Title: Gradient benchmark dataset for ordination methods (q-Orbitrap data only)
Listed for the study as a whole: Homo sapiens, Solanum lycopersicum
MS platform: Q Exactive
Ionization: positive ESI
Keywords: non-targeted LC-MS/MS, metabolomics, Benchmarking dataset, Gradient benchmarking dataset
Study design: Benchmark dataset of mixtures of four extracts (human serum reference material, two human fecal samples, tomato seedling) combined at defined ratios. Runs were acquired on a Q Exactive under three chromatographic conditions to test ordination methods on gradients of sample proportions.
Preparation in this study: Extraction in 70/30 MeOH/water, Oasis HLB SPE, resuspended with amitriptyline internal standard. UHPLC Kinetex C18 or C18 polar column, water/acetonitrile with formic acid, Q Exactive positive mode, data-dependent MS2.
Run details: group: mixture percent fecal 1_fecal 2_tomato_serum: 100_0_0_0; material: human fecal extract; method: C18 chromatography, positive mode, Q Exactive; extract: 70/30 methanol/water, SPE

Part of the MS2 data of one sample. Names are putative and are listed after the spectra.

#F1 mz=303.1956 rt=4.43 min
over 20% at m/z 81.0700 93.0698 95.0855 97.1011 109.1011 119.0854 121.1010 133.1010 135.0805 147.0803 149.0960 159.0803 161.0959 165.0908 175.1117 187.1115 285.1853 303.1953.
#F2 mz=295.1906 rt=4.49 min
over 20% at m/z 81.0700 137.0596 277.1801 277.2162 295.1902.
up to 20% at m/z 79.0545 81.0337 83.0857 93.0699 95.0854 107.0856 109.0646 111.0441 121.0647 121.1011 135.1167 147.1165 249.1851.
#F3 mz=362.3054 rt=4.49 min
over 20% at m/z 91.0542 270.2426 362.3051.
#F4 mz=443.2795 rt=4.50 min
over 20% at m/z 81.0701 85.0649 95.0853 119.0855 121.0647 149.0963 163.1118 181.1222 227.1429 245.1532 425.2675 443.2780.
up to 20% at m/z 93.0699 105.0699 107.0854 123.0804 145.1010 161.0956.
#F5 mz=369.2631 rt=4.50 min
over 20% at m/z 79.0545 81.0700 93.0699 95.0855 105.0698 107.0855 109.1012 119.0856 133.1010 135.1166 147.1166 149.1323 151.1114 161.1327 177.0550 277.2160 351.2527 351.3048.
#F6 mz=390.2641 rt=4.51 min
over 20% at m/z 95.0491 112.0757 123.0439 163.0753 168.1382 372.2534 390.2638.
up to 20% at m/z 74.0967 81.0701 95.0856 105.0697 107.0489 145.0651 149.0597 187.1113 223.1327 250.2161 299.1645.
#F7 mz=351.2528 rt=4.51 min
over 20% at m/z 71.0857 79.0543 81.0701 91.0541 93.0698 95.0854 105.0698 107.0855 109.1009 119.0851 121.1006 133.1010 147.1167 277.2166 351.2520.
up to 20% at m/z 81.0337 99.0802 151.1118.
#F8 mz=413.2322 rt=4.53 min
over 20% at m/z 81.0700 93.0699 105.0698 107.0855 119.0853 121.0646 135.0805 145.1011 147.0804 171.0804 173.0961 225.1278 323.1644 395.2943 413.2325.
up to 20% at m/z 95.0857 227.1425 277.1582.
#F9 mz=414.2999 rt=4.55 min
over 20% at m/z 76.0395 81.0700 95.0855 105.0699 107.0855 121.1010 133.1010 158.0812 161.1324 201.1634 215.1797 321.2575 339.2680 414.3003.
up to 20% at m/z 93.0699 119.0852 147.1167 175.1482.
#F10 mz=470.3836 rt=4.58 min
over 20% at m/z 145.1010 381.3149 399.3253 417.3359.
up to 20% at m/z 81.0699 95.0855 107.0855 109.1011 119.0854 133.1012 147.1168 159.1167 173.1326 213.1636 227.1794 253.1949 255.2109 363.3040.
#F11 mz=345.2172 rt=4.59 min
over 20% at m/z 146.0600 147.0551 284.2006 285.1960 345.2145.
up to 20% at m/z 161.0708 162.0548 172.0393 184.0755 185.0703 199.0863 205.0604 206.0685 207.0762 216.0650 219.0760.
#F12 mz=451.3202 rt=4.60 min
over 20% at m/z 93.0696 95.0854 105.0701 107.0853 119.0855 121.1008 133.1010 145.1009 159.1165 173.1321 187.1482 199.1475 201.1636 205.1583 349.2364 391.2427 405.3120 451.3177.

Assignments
F1 (303.1956): The ion is C19H27O3+.
Fragment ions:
81.0700 C6H9+
93.0698 C7H9+
95.0855 C7H11+
97.1011 C7H13+
109.1011 C8H13+
119.0854 C9H11+
135.0805 C9H11O+
147.0803 C10H11O+
149.0960 C10H13O+
159.0803 C11H11O+
161.0959 C11H13O+
165.0908 C10H13O2+
175.1117 C12H15O+
187.1115 C13H15O+
285.1853 C19H25O2+
303.1953 precursor
F2 (295.1906): The ion is C17H27O4+.
Fragment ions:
79.0545 C6H7+
81.0337 C5H5O+
81.0700 C6H9+
83.0857 C6H11+
93.0699 C7H9+
95.0854 C7H11+
107.0856 C8H11+
109.0646 C7H9O+
111.0441 C6H7O2+
121.0647 C8H9O+
137.0596 C8H9O2+
147.1165 C11H15+
249.1851 C16H25O2+
277.1801 C17H25O3+
295.1902 precursor
F3 (362.3054): The ion is C23H40NO2+.
Fragment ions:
91.0542 C7H7+
270.2426 C16H32NO2+
362.3051 precursor
F4 (443.2795): The ion is C27H39O5+.
Fragment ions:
81.0701 C6H9+
85.0649 C5H9O+
93.0699 C7H9+
95.0853 C7H11+
105.0699 C8H9+
107.0854 C8H11+
119.0855 C9H11+
121.0647 C8H9O+
123.0804 C8H11O+
145.1010 C11H13+
149.0963 C10H13O+
161.0956 C11H13O+
163.1118 C11H15O+
181.1222 C11H17O2+
227.1429 C16H19O+
245.1532 C16H21O2+
425.2675 C27H37O4+
443.2780 precursor
F5 (369.2631): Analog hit: MG 18:3 | [M+H]+ | delta +15.9949 | +O. Ion C21H37O5+, neutral C21H36O5. The scaffold is a hypothesis.
Fragment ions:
79.0545 C6H7+
81.0700 C6H9+
93.0699 C7H9+
95.0855 C7H11+
105.0698 C8H9+
107.0855 C8H11+
109.1012 C8H13+
119.0856 C9H11+
147.1166 C11H15+
149.1323 C11H17+
151.1114 C10H15O+
161.1327 C12H17+
277.2160 C18H29O2+
F6 (390.2641): Likely formula C23H35NO4 ([M+H]+, ion C23H36NO4+). Likely class: Phenols.
Fragment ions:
74.0967 C4H12N+
81.0701 C6H9+
95.0491 C6H7O+
95.0856 C7H11+
105.0697 C8H9+
107.0489 C7H7O+
112.0757 C6H10NO+
123.0439 C7H7O2+
145.0651 C10H9O+
149.0597 C9H9O2+
163.0753 C10H11O2+
168.1382 C10H18NO+
187.1113 C13H15O+
223.1327 C13H19O3+
250.2161 C16H28NO+
372.2534 C23H34NO3+
390.2638 precursor
F7 (351.2528): The ion is C21H35O4+.
Fragment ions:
71.0857 C5H11+
79.0543 C6H7+
81.0337 C5H5O+
81.0701 C6H9+
91.0541 C7H7+
93.0698 C7H9+
95.0854 C7H11+
99.0802 C6H11O+
105.0698 C8H9+
107.0855 C8H11+
109.1009 C8H13+
119.0851 C9H11+
147.1167 C11H15+
151.1118 C10H15O+
277.2166 C18H29O2+
351.2520 precursor
F8 (413.2322): The ion is C25H33O5+.
Fragment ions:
81.0700 C6H9+
93.0699 C7H9+
95.0857 C7H11+
105.0698 C8H9+
107.0855 C8H11+
119.0853 C9H11+
121.0646 C8H9O+
135.0805 C9H11O+
145.1011 C11H13+
147.0804 C10H11O+
171.0804 C12H11O+
173.0961 C12H13O+
225.1278 C16H17O+
227.1425 C16H19O+
277.1582 C20H21O+
323.1644 C21H23O3+
413.2325 precursor
F9 (414.2999): [M+H-2H2O]+ of Glycoursodeoxycholic acid (C26H43NO5); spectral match. CC(CCC(=O)NCC(=O)O)C1CCC2C3C(O)CC4CC(O)CCC4(C)C3CCC12C The isomer glycodeoxycholic acid (CC(CCC(=O)NCC(=O)O)C1CCC2C3CCC4CC(O)CCC4(C)C3CC(O)C12C) fits about as well. Compound class: Lipids and lipid-like molecules > Steroids and steroid derivatives.
Fragment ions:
76.0395 C2H6NO2+
81.0700 C6H9+
93.0699 C7H9+
95.0855 C7H11+
105.0699 C8H9+
107.0855 C8H11+
119.0852 C9H11+
147.1167 C11H15+
158.0812 C7H12NO3+
161.1324 C12H17+
175.1482 C13H19+
201.1634 C15H21+
215.1797 C16H23+
321.2575 C24H33+
339.2680 C24H35O+
414.3003 precursor
F10 (470.3836): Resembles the [M+NH4]+ spectrum of trihydroxycholestanoic acid (CC(CCCC(C)C1CCC2C3C(O)CC4CC(O)CCC4(C)C3CC(O)C12C)C(=O)O, m/z 468.3684); the precursor differs by +H2. Likely C27H48O5, observed as [M+NH4]+. Suggests two more hydrogens (a reduced form). The formula is firmer than the structure.
Fragment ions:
81.0699 C6H9+
95.0855 C7H11+
107.0855 C8H11+
109.1011 C8H13+
119.0854 C9H11+
145.1010 C11H13+
147.1168 C11H15+
159.1167 C12H15+
173.1326 C13H17+
213.1636 C16H21+
227.1794 C17H23+
253.1949 C19H25+
255.2109 C19H27+
381.3149 C27H41O+
399.3253 C27H43O2+
417.3359 C27H45O3+
F11 (345.2172): No annotation.
F12 (451.3202): The ion is C30H43O3+. Likely class: Prenol lipids.
Chance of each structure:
Quillaic acid, CC1(C)CCC2(C(=O)O)C(O)CC3(C)C(=CCC4C5(C)CCC(O)C(C)(C=O)C5CCC43C)C2C1 as [M+H-2H2O]+ (0.17)
Liquidambaric lactone, CC1(C)CCC23CCC4(C)C5(C)CCC6C(C)(C)C(=O)CCC6(C)C5C5OC5C4(OC2=O)C3C1 as [M+H-H2O]+ (0.05)
not listed (0.78)
Fragment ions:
93.0696 C7H9+
95.0854 C7H11+
105.0701 C8H9+
107.0853 C8H11+
119.0855 C9H11+
145.1009 C11H13+
159.1165 C12H15+
173.1321 C13H17+
187.1482 C14H19+
199.1475 C15H19+
201.1636 C15H21+
205.1583 C14H21O+
451.3177 precursor
